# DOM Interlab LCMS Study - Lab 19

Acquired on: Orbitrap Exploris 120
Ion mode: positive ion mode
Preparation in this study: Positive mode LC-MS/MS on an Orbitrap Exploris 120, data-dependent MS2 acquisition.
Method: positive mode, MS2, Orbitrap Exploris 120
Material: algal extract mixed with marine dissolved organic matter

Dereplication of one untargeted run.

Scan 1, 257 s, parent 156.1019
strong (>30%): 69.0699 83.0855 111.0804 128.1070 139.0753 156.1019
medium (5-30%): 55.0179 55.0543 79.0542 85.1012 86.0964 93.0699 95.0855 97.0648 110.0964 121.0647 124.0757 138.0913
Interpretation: Composition C8H14NO2+; not identified further.
Peaks:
55.0179 C3H3O+
55.0543 C4H7+
69.0699 C5H9+
79.0542 C6H7+
83.0855 C6H11+
85.1012 C6H13+
86.0964 C5H12N+
93.0699 C7H9+
95.0855 C7H11+
97.0648 C6H9O+
110.0964 C7H12N+
111.0804 C7H11O+
121.0647 C8H9O+
124.0757 C7H10NO+
128.1070 C7H14NO+
138.0913 C8H12NO+
139.0753 C8H11O2+
156.1019 precursor

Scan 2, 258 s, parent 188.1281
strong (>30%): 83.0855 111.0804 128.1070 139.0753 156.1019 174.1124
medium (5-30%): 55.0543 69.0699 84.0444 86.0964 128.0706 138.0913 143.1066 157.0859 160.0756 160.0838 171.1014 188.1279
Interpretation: Likely formula C9H17NO3 ([M+H]+, ion C9H18NO3+). Class: Fatty Acyls.
Peaks:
55.0543 C4H7+
69.0699 C5H9+
83.0855 C6H11+
84.0444 C4H6NO+
86.0964 C5H12N+
111.0804 C7H11O+
128.0706 C6H10NO2+
128.1070 C7H14NO+
138.0913 C8H12NO+
139.0753 C8H11O2+
143.1066 C8H15O2+
156.1019 C8H14NO2+
157.0859 C8H13O3+
171.1014 C9H15O3+
174.1124 C8H16NO3+
188.1279 precursor
Structure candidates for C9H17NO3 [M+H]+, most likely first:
methyl 8-amino-8-oxooctanoate, COC(=O)CCCCCCC(N)=O, p=0.35
9-amino-9-oxononanoic acid, NC(=O)CCCCCCCC(=O)O, p=0.04
none of these, p=0.61

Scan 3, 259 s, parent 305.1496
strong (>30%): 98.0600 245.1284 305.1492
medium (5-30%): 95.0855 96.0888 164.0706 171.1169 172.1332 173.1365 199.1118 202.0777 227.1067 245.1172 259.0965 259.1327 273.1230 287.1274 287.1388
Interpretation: Tentative composition C16H21N2O4+.
Peaks:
95.0855 C7H11+
98.0600 C5H8NO+
164.0706 C9H10NO2+
171.1169 C13H15+
199.1118 C14H15O+
227.1067 C15H15O2+
245.1172 C15H17O3+
245.1284 C14H17N2O2+
259.0965 C15H15O4+
273.1230 C15H17N2O3+
287.1388 C16H19N2O3+
305.1492 precursor

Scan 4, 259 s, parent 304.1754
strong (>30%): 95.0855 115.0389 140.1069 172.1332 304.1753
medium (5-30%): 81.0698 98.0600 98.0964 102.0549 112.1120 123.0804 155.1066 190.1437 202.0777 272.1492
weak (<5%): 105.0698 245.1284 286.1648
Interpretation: Likely formula C14H25NO6 ([M+H]+, ion C14H26NO6+).
Peaks:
81.0698 C6H9+
95.0855 C7H11+
98.0600 C5H8NO+
98.0964 C6H12N+
102.0549 C4H8NO2+
105.0698 C8H9+
112.1120 C7H14N+
115.0389 C5H7O3+
140.1069 C8H14NO+
155.1066 C9H15O2+
172.1332 C9H18NO2+
190.1437 C9H20NO3+
272.1492 C13H22NO5+
286.1648 C14H24NO5+
304.1753 precursor

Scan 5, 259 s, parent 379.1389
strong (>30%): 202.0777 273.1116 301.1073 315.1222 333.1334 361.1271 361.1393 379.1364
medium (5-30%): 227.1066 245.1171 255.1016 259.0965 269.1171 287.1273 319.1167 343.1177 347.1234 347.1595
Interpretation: No confident match or formula.

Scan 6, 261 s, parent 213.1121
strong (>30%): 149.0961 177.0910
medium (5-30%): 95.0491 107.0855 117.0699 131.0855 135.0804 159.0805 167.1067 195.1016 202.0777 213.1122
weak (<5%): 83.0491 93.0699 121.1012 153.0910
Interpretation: Likely formula C11H16O4 ([M+H]+, ion C11H17O4+).
Peaks:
93.0699 C7H9+
95.0491 C6H7O+
107.0855 C8H11+
117.0699 C9H9+
131.0855 C10H11+
135.0804 C9H11O+
149.0961 C10H13O+
159.0805 C11H11O+
167.1067 C10H15O2+
177.0910 C11H13O2+
195.1016 C11H15O3+
213.1122 precursor

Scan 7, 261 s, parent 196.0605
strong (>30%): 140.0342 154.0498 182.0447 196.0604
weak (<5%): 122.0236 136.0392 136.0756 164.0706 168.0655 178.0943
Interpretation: Likely formula C9H9NO4 ([M+H]+, ion C9H10NO4+).
Peaks:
136.0392 C7H6NO2+
140.0342 C6H6NO3+
154.0498 C7H8NO3+
182.0447 C8H8NO4+
196.0604 precursor
Structure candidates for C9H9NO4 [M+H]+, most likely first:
COC(=O)c1cccc(C(=O)OC)n1, p=0.40
dimethyl pyridine-2,5-dicarboxylate, COC(=O)c1ccc(C(=O)OC)nc1, p=0.04
none of these, p=0.56

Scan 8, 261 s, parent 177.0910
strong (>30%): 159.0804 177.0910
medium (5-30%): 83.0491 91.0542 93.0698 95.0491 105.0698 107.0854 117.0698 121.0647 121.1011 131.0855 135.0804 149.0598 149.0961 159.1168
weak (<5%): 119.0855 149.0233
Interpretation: Composition C11H13O2+; not identified further. Possibly an in-source product of 6.
Peaks:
83.0491 C5H7O+
91.0542 C7H7+
93.0698 C7H9+
95.0491 C6H7O+
105.0698 C8H9+
107.0854 C8H11+
117.0698 C9H9+
119.0855 C9H11+
121.0647 C8H9O+
131.0855 C10H11+
135.0804 C9H11O+
149.0598 C9H9O2+
149.0961 C10H13O+
159.0804 C11H11O+
177.0910 precursor

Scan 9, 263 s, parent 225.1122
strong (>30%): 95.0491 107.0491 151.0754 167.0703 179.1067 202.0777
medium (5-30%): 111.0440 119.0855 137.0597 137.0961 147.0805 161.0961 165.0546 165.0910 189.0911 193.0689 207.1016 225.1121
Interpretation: Composition C12H17O4+; not identified further.
Peaks:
95.0491 C6H7O+
107.0491 C7H7O+
111.0440 C6H7O2+
119.0855 C9H11+
137.0597 C8H9O2+
137.0961 C9H13O+
147.0805 C10H11O+
151.0754 C9H11O2+
161.0961 C11H13O+
165.0546 C9H9O3+
165.0910 C10H13O2+
167.0703 C9H11O3+
179.1067 C11H15O2+
189.0911 C12H13O2+
207.1016 C12H15O3+
225.1121 precursor

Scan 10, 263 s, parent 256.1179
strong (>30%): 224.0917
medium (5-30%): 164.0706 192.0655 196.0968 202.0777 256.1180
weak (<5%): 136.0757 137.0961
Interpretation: Likely formula C12H17NO5 ([M+H]+, ion C12H18NO5+).
Peaks:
136.0757 C8H10NO+
164.0706 C9H10NO2+
192.0655 C10H10NO3+
196.0968 C10H14NO3+
224.0917 C11H14NO4+
256.1180 precursor
Structure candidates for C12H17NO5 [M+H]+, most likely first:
COC(=O)CCC1(C)C=C(CC(=O)OC)NC1=O, p=0.08
COC(=O)C=C1CNC(=O)C1(C)CCC(=O)OC, p=0.06
COC(=O)CCC1C(=O)NC2(C)OC(=O)CC12C, p=0.04
none of these, p=0.82

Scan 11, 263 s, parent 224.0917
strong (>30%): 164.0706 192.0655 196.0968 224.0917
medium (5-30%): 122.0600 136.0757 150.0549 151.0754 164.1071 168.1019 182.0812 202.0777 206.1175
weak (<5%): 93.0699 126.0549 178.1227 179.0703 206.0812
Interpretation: Composition C11H14NO4+; not identified further. Co-elutes with 10, which gives this ion as a fragment: possibly formed in the source.
Peaks:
93.0699 C7H9+
122.0600 C7H8NO+
126.0549 C6H8NO2+
136.0757 C8H10NO+
150.0549 C8H8NO2+
151.0754 C9H11O2+
164.0706 C9H10NO2+
168.1019 C9H14NO2+
179.0703 C10H11O3+
182.0812 C9H12NO3+
192.0655 C10H10NO3+
196.0968 C10H14NO3+
206.0812 C11H12NO3+
224.0917 precursor

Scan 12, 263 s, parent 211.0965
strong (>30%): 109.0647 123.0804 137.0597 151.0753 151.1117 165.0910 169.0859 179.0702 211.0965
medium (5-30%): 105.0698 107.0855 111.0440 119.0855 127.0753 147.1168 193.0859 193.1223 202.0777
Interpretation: Composition C11H15O4+; not identified further.
Peaks:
105.0698 C8H9+
107.0855 C8H11+
109.0647 C7H9O+
111.0440 C6H7O2+
119.0855 C9H11+
127.0753 C7H11O2+
137.0597 C8H9O2+
151.0753 C9H11O2+
165.0910 C10H13O2+
169.0859 C9H13O3+
179.0702 C10H11O3+
193.0859 C11H13O3+
211.0965 precursor

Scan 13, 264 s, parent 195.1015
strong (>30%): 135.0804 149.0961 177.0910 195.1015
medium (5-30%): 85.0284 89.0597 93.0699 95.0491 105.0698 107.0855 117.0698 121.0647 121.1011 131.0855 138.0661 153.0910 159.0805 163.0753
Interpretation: Composition C11H15O3+; not identified further.
Peaks:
85.0284 C4H5O2+
93.0699 C7H9+
95.0491 C6H7O+
105.0698 C8H9+
107.0855 C8H11+
117.0698 C9H9+
121.0647 C8H9O+
131.0855 C10H11+
135.0804 C9H11O+
149.0961 C10H13O+
153.0910 C9H13O2+
159.0805 C11H11O+
163.0753 C10H11O2+
177.0910 C11H13O2+
195.1015 precursor

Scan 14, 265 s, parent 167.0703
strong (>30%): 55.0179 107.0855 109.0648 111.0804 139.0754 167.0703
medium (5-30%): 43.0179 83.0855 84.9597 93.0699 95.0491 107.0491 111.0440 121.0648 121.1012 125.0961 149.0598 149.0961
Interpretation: Composition C9H11O3+; not identified further. Co-elutes with 9, which gives this ion as a fragment: possibly formed in the source.
Peaks:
43.0179 C2H3O+
55.0179 C3H3O+
83.0855 C6H11+
93.0699 C7H9+
95.0491 C6H7O+
107.0491 C7H7O+
109.0648 C7H9O+
111.0440 C6H7O2+
111.0804 C7H11O+
121.0648 C8H9O+
139.0754 C8H11O2+
149.0598 C9H9O2+
167.0703 precursor

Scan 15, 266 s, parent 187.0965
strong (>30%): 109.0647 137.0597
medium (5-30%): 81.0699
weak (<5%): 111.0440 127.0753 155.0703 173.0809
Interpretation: Composition C9H15O4+; not identified further.
Peaks:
81.0699 C6H9+
109.0647 C7H9O+
127.0753 C7H11O2+
137.0597 C8H9O2+
155.0703 C8H11O3+

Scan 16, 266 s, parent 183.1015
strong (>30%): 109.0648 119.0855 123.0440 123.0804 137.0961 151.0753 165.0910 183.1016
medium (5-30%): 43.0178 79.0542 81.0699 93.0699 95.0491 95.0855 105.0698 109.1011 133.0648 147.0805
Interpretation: Composition C10H15O3+; not identified further.
Peaks:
43.0178 C2H3O+
79.0542 C6H7+
81.0699 C6H9+
93.0699 C7H9+
95.0491 C6H7O+
95.0855 C7H11+
105.0698 C8H9+
109.0648 C7H9O+
109.1011 C8H13+
119.0855 C9H11+
123.0440 C7H7O2+
133.0648 C9H9O+
137.0961 C9H13O+
147.0805 C10H11O+
151.0753 C9H11O2+
165.0910 C10H13O2+
183.1016 precursor

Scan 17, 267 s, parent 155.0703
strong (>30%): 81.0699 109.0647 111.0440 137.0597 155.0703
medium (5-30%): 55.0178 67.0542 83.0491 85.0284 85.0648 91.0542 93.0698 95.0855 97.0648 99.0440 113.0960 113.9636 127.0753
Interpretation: Level 3: related to the [M+H]+ ion of 2-(hydroxymethyl)benzoic acid, O=C(O)c1ccccc1CO, with +H2 (+2.0157 Da). (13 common, 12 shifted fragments) So [M+H]+ of C8H10O3. The formula is firmer than the structure.
Peaks:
55.0178 C3H3O+
67.0542 C5H7+
81.0699 C6H9+
83.0491 C5H7O+
85.0284 C4H5O2+
85.0648 C5H9O+
91.0542 C7H7+
93.0698 C7H9+
97.0648 C6H9O+
99.0440 C5H7O2+
109.0647 C7H9O+
111.0440 C6H7O2+
127.0753 C7H11O2+
137.0597 C8H9O2+
155.0703 precursor

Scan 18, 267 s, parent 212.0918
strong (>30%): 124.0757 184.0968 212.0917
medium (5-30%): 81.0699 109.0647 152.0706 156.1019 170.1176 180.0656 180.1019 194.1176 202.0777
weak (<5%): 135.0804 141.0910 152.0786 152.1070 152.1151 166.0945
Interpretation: Composition C10H14NO4+; not identified further.
Peaks:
81.0699 C6H9+
109.0647 C7H9O+
124.0757 C7H10NO+
152.0706 C8H10NO2+
156.1019 C8H14NO2+
180.0656 C9H10NO3+
184.0968 C9H14NO3+
212.0917 precursor

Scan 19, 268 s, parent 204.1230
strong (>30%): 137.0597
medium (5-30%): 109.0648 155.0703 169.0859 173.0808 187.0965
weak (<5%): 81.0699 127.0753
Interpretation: Composition C9H18NO4+; not identified further.
Peaks:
109.0648 C7H9O+
137.0597 C8H9O2+
155.0703 C8H11O3+
169.0859 C9H13O3+
173.0808 C8H13O4+
187.0965 C9H15O4+

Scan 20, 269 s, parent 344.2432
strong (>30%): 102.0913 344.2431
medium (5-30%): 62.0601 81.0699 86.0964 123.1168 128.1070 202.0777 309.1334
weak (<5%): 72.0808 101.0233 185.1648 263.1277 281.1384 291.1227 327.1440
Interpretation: Likely formula C18H33NO5 ([M+H]+, ion C18H34NO5+). Class: Fatty Acyls.
Peaks:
62.0601 C2H8NO+
81.0699 C6H9+
86.0964 C5H12N+
101.0233 C4H5O3+
102.0913 C5H12NO+
123.1168 C9H15+
128.1070 C7H14NO+
344.2431 precursor
Structure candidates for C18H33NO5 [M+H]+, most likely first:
CCCOC(=O)CCC(=O)OC1CC(C)(C)N(CCO)C(C)(C)C1 (in silico), p=0.07
CC(C)OC(=O)CCC(=O)OC1CC(C)(C)N(CCO)C(C)(C)C1 (in silico), p=0.04
none of these, p=0.89

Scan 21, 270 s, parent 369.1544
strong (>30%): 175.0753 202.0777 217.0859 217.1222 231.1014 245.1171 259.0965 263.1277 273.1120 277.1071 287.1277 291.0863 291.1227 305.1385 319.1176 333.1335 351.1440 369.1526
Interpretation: Likely formula C18H24O8 ([M+H]+, ion C18H25O8+).
Peaks:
175.0753 C11H11O2+
217.0859 C13H13O3+
217.1222 C14H17O2+
231.1014 C14H15O3+
245.1171 C15H17O3+
259.0965 C15H15O4+
263.1277 C15H19O4+
273.1120 C16H17O4+
277.1071 C15H17O5+
287.1277 C17H19O4+
291.0863 C15H15O6+
291.1227 C16H19O5+
305.1385 C17H21O5+
319.1176 C17H19O6+
333.1335 C18H21O6+
351.1440 C18H23O7+
369.1526 precursor

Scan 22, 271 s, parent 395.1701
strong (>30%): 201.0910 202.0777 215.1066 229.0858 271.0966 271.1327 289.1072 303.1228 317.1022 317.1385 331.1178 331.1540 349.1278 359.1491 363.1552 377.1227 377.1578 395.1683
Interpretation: Likely formula C20H26O8 ([M+H]+, ion C20H27O8+).
Peaks:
201.0910 C13H13O2+
215.1066 C14H15O2+
229.0858 C14H13O3+
271.1327 C17H19O3+
289.1072 C16H17O5+
303.1228 C17H19O5+
317.1022 C17H17O6+
317.1385 C18H21O5+
331.1178 C18H19O6+
331.1540 C19H23O5+
349.1278 C18H21O7+
359.1491 C20H23O6+
395.1683 precursor

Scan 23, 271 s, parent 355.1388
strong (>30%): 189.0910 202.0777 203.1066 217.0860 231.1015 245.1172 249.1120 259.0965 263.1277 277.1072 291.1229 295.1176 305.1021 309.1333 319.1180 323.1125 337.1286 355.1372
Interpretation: Likely formula C17H22O8 ([M+H]+, ion C17H23O8+).
Peaks:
189.0910 C12H13O2+
203.1066 C13H15O2+
217.0860 C13H13O3+
231.1015 C14H15O3+
245.1172 C15H17O3+
249.1120 C14H17O4+
259.0965 C15H15O4+
263.1277 C15H19O4+
277.1072 C15H17O5+
291.1229 C16H19O5+
295.1176 C15H19O6+
305.1021 C16H17O6+
309.1333 C16H21O6+
319.1180 C17H19O6+
323.1125 C16H19O7+
337.1286 C17H21O7+
355.1372 precursor

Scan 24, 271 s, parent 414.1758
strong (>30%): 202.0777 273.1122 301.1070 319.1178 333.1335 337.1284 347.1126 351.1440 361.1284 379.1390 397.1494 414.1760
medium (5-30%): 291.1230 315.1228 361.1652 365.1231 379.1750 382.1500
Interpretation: Composition C19H28NO9+; not identified further.
Peaks:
273.1122 C16H17O4+
291.1230 C16H19O5+
301.1070 C17H17O5+
315.1228 C18H19O5+
319.1178 C17H19O6+
333.1335 C18H21O6+
337.1284 C17H21O7+
347.1126 C18H19O7+
351.1440 C18H23O7+
361.1284 C19H21O7+
365.1231 C18H21O8+
379.1390 C19H23O8+
382.1500 C18H24NO8+
397.1494 C19H25O9+
414.1760 precursor

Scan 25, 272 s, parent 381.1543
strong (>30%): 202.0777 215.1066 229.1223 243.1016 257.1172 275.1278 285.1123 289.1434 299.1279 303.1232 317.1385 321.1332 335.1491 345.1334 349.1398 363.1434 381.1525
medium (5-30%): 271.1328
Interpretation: Composition C19H25O8+; not identified further.
Peaks:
215.1066 C14H15O2+
229.1223 C15H17O2+
243.1016 C15H15O3+
257.1172 C16H17O3+
271.1328 C17H19O3+
275.1278 C16H19O4+
285.1123 C17H17O4+
289.1434 C17H21O4+
299.1279 C18H19O4+
303.1232 C17H19O5+
317.1385 C18H21O5+
321.1332 C17H21O6+
335.1491 C18H23O6+
345.1334 C19H21O6+
363.1434 C19H23O7+
381.1525 precursor

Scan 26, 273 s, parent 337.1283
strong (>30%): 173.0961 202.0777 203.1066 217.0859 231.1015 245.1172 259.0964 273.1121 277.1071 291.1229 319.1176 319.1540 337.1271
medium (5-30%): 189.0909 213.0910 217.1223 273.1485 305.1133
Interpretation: Composition C17H21O7+; not identified further.
Peaks:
173.0961 C12H13O+
189.0909 C12H13O2+
203.1066 C13H15O2+
213.0910 C14H13O2+
217.0859 C13H13O3+
217.1223 C14H17O2+
231.1015 C14H15O3+
245.1172 C15H17O3+
259.0964 C15H15O4+
273.1121 C16H17O4+
277.1071 C15H17O5+
291.1229 C16H19O5+
319.1176 C17H19O6+
337.1271 precursor

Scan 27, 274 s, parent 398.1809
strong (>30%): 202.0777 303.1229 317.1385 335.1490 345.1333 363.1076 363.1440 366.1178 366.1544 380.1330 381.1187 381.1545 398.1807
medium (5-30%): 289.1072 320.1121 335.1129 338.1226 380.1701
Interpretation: Composition C19H28NO8+; not identified further.
Peaks:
289.1072 C16H17O5+
303.1229 C17H19O5+
317.1385 C18H21O5+
320.1121 C16H18NO6+
335.1129 C17H19O7+
335.1490 C18H23O6+
338.1226 C16H20NO7+
345.1333 C19H21O6+
363.1440 C19H23O7+
366.1544 C18H24NO7+
380.1701 C19H26NO7+
381.1545 C19H25O8+
398.1807 precursor

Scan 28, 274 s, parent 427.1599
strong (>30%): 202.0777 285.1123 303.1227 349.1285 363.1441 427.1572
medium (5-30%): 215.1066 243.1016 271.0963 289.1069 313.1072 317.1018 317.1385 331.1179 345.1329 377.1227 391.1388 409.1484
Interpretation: Composition C20H27O10+; not identified further.
Peaks:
215.1066 C14H15O2+
243.1016 C15H15O3+
285.1123 C17H17O4+
289.1069 C16H17O5+
303.1227 C17H19O5+
313.1072 C18H17O5+
317.1018 C17H17O6+
317.1385 C18H21O5+
331.1179 C18H19O6+
345.1329 C19H21O6+
349.1285 C18H21O7+
363.1441 C19H23O7+
377.1227 C19H21O8+
391.1388 C20H23O8+
409.1484 C20H25O9+
427.1572 precursor

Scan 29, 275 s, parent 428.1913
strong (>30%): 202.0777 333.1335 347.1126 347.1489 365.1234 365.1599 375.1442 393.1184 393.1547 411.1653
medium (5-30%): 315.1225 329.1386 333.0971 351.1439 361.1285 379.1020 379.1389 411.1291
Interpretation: Likely formula C20H26O9 ([M+NH4]+, ion C20H30NO9+).
Peaks:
315.1225 C18H19O5+
329.1386 C19H21O5+
333.0971 C17H17O7+
333.1335 C18H21O6+
347.1126 C18H19O7+
347.1489 C19H23O6+
351.1439 C18H23O7+
361.1285 C19H21O7+
365.1234 C18H21O8+
365.1599 C19H25O7+
375.1442 C20H23O7+
379.1389 C19H23O8+
393.1547 C20H25O8+
411.1653 C20H27O9+
